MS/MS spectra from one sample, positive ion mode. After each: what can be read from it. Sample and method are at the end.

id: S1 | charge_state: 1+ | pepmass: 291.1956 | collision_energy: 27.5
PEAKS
55.055 (8.90) C4H7+
67.055 (5.00) C5H7+
79.055 (7.70) C6H7+
81.071 (8.00) C6H9+
91.055 (7.60) C7H7+
93.070 (6.20) C7H9+
105.070 (7.80) C8H9+
119.086 (6.40) C9H11+
273.185 (5.70) C18H25O2+ loss of H2O
291.196 (100.00) precursor
Call: Composition C18H27O3+; not identified further. Confidence 1.00.

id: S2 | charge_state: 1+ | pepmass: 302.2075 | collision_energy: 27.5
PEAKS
69.071 (4.50) C5H9+
75.056 (8.30) C2H7N2O+
81.071 (2.10)
86.097 (100.00) C5H12N+
132.102 (11.20) C6H14NO2+
137.023 (2.10)
143.118 (51.71) C7H15N2O+
153.019 (2.60)
171.113 (16.89) C8H15N2O2+
189.123 (6.50) C8H17N2O3+
Call: C14H28N3O4+; most likely C14H27N3O4 as [M+H]+. No structure assigned. Confidence 0.99.
Structure candidates for C14H27N3O4 [M+H]+, most likely first: Gly-Ile-Ile, CCC(C)C(NC(=O)C(NC(=O)CN)C(C)CC)C(=O)O 17% | Gly-Leu-Ile, CCC(C)C(NC(=O)C(CC(C)C)NC(=O)CN)C(=O)O 5% | Gly-Ile-Leu, CCC(C)C(NC(=O)CN)C(=O)NC(CC(C)C)C(=O)O 4% | not listed 74%

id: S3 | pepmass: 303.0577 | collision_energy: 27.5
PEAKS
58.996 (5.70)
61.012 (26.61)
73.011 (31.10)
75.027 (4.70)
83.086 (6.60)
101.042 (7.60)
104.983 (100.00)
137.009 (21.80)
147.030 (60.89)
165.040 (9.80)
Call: Unknown.

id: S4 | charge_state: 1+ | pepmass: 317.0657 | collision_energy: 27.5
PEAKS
153.018 (16.89) C7H5O4+
217.050 (3.20) C12H9O4+
228.042 (4.20) C13H8O4+•
229.050 (7.80) C13H9O4+ loss of C3H4O3
245.045 (4.00) C13H9O5+ loss of C3H4O2
257.045 (4.60) C14H9O5+ loss of C2H4O2
274.047 (6.70) C14H10O6+•
285.039 (7.40) C15H9O6+ loss of CH4O
302.042 (22.00) C15H10O7+•
317.066 (100.00) precursor
Call: C16H12O7, seen as [M+H]+. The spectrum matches Isorhamnetin, COc1cc(-c2oc3cc(O)cc(O)c3c(=O)c2O)ccc1O (MSI level 2). Ambiguous: Tamarixetin (COc1ccc(-c2oc3cc(O)cc(O)c3c(=O)c2O)cc1O) fits too.

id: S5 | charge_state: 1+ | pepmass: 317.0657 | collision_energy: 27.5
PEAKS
86.097 (5.70)
153.018 (18.01) C7H5O4+
228.042 (3.70) C13H8O4+•
229.050 (7.30) C13H9O4+ loss of C3H4O3
245.045 (3.80) C13H9O5+ loss of C3H4O2
257.045 (4.70) C14H9O5+ loss of C2H4O2
274.047 (7.40) C14H10O6+•
285.040 (8.10) C15H9O6+ loss of CH4O
302.042 (23.90) C15H10O7+•
317.066 (100.00) precursor
Call: [M+H]+ of Isorhamnetin (C16H12O7); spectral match. COc1cc(-c2oc3cc(O)cc(O)c3c(=O)c2O)ccc1O Alternative with the same formula: Tamarixetin (COc1ccc(-c2oc3cc(O)cc(O)c3c(=O)c2O)cc1O).

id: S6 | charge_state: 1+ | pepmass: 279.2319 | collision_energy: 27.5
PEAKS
55.055 (10.40) C4H7+
67.055 (99.12) C5H7+
79.055 (14.79) C6H7+
81.071 (100.00) C6H9+
93.071 (14.40) C7H9+
95.086 (88.62) C7H11+
109.102 (47.00) C8H13+
123.117 (26.71) C9H15+
149.024 (14.60)
279.232 (43.09) precursor
Call: Composition C18H31O2+; not identified further. Confidence 1.00.

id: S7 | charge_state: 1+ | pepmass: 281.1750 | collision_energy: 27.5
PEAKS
55.055 (34.01) C4H7+
67.055 (92.82) C5H7+
79.055 (100.00) C6H7+
81.071 (64.89) C6H9+
91.055 (67.38) C7H7+
93.070 (79.79) C7H9+
95.086 (41.89) C7H11+
105.070 (58.69) C8H9+
147.117 (41.80) C11H15+
281.174 (36.11) precursor
Call: Composition C16H25O4+; not identified further. Confidence 1.00.

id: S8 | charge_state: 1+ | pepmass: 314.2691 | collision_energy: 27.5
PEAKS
57.071 (23.40) C4H9+
60.045 (31.81) C2H6NO+
67.055 (12.40) C5H7+
71.086 (14.40) C5H11+
72.045 (100.00) C3H6NO+
81.071 (12.90) C6H9+
95.086 (19.40) C7H11+
279.232 (29.49) C18H31O2+ loss of H2O + NH3
296.259 (32.20) C18H34NO2+ loss of H2O
314.269 (38.31) precursor
Call: Composition C18H36NO3+; not identified further. Confidence 0.99.

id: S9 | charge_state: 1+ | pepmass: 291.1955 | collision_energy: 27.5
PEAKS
95.086 (13.70) C7H11+
111.081 (25.00) C7H11O+
123.081 (33.30) C8H11O+
145.101 (13.50) C11H13+
151.075 (100.00) C9H11O2+
189.128 (27.81) C13H17O+
197.117 (15.60) C11H17O3+ loss of C7H10
207.138 (67.38) C13H19O2+ loss of C5H8O
233.154 (17.90) C15H21O2+ loss of C3H6O
291.195 (46.09) precursor
Call: Composition C18H27O3+; not identified further. Confidence 0.99.

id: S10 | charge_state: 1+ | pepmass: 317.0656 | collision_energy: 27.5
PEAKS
73.011 (6.60)
153.018 (17.30) C7H5O4+
229.049 (6.80) C13H9O4+ loss of C3H4O3
245.045 (4.10) C13H9O5+ loss of C3H4O2
246.052 (3.90) C13H10O5+•
257.045 (4.60) C14H9O5+ loss of C2H4O2
274.047 (6.60) C14H10O6+•
285.039 (8.40) C15H9O6+ loss of CH4O
302.042 (21.90) C15H10O7+•
317.066 (100.00) precursor
Call: Composition C16H13O7+; not identified further. Class: Flavonoids. Confidence 1.00.

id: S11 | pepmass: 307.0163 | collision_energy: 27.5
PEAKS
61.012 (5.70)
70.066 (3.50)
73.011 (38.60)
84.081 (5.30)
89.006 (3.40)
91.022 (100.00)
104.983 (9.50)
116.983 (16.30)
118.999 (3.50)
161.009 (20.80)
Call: Unknown.

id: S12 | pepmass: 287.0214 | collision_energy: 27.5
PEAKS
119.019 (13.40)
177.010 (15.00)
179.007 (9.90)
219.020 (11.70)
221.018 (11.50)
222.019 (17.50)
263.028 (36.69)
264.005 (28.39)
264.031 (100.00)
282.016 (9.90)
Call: Not annotated.

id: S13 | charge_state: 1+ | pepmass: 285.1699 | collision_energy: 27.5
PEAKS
67.055 (36.60) C5H7+
69.071 (24.30) C5H9+
81.071 (100.00) C6H9+
95.086 (27.59) C7H11+
105.070 (34.69) C8H9+
119.086 (28.00) C9H11+
123.117 (33.11) C9H15+
147.117 (75.88) C11H15+
165.128 (44.60) C11H17O+
285.170 (44.60) precursor
Call: Composition C15H25O5+; not identified further. Confidence 0.99.

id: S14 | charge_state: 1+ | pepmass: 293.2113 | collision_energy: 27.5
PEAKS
67.055 (21.40) C5H7+
69.071 (19.90) C5H9+
79.055 (18.51) C6H7+
81.071 (26.29) C6H9+
91.055 (17.90) C7H7+
93.071 (20.90) C7H9+
105.070 (22.80) C8H9+
133.101 (18.20) C10H13+
275.201 (100.00) C18H27O2+ loss of H2O
293.211 (30.10) precursor
Call: C18H29O3+; most likely C18H28O3 as [M+H]+. No structure assigned. Class: Fatty Acyls. Confidence 0.82.

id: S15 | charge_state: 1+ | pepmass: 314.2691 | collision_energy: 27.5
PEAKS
55.055 (7.30) C4H7+
60.045 (19.10) C2H6NO+
67.055 (5.60) C5H7+
69.071 (6.50) C5H9+
81.071 (5.70) C6H9+
132.066 (5.50) C5H10NO3+
222.222 (6.90) C15H28N+ loss of C3H8O3
240.233 (10.90) C15H30NO+ loss of C3H6O2
296.259 (12.40) C18H34NO2+ loss of H2O
314.269 (100.00) precursor
Call: Composition C18H36NO3+; not identified further. Confidence 0.98.

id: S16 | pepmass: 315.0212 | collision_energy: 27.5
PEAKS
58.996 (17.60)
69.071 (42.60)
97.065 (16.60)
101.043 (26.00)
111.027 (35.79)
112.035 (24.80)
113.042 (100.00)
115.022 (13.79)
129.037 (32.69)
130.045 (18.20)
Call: Unknown.

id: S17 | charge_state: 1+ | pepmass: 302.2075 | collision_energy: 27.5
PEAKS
69.071 (2.40)
86.097 (100.00) C5H12N+
132.102 (12.10) C6H14NO2+
143.118 (12.90) C7H15N2O+
153.018 (2.80)
171.113 (13.00) C8H15N2O2+
189.124 (12.70) C8H17N2O3+
Call: C14H28N3O4+; most likely C14H27N3O4 as [M+H]+. No structure assigned. Confidence 0.98.

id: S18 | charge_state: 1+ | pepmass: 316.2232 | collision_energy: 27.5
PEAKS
84.081 (2.20)
86.097 (100.00) C5H12N+
112.051 (3.00)
132.102 (5.50) C6H14NO2+
157.134 (51.51) C8H17N2O+
184.054 (8.20)
185.129 (22.09) C9H17N2O2+
245.186 (3.80)
Call: C15H30N3O4+; most likely C15H29N3O4 as [M+H]+. No structure assigned. Confidence 0.98.
Structure candidates for C15H29N3O4 [M+H]+, most likely first: Ala-Ile-Ile, CCC(C)C(NC(=O)C(NC(=O)C(C)N)C(C)CC)C(=O)O 8% | Ala-Ile-Leu, CCC(C)C(NC(=O)C(C)N)C(=O)NC(CC(C)C)C(=O)O 6% | Ala-Leu-Ile, CCC(C)C(NC(=O)C(CC(C)C)NC(=O)C(C)N)C(=O)O 5% | Ala-Leu-Leu, CC(C)CC(NC(=O)C(CC(C)C)NC(=O)C(C)N)C(=O)O 3% | not listed 78%

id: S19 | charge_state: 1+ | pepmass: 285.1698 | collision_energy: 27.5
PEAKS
67.055 (33.91) C5H7+
69.071 (21.50) C5H9+
81.071 (100.00) C6H9+
91.055 (23.00) C7H7+
105.070 (33.40) C8H9+
119.086 (28.30) C9H11+
123.117 (28.71) C9H15+
147.117 (75.20) C11H15+
165.128 (36.50) C11H17O+
285.170 (43.31) precursor
Call: Composition C15H25O5+; not identified further. Confidence 0.99.

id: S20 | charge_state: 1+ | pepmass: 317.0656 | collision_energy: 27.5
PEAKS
73.011 (4.10)
153.018 (17.90) C7H5O4+
228.042 (4.40) C13H8O4+•
229.050 (7.60) C13H9O4+ loss of C3H4O3
245.045 (4.30) C13H9O5+ loss of C3H4O2
257.045 (4.70) C14H9O5+ loss of C2H4O2
274.047 (7.50) C14H10O6+•
285.040 (8.30) C15H9O6+ loss of CH4O
302.042 (22.20) C15H10O7+•
317.066 (100.00) precursor
Call: Composition C16H13O7+; not identified further. Confidence 1.00.

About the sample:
Source given for the study: Allium macrostemon
Instrument: Q Exactive
Title: Reference metabolome of Allium macrostemon, several tissues, redundant spectra removed
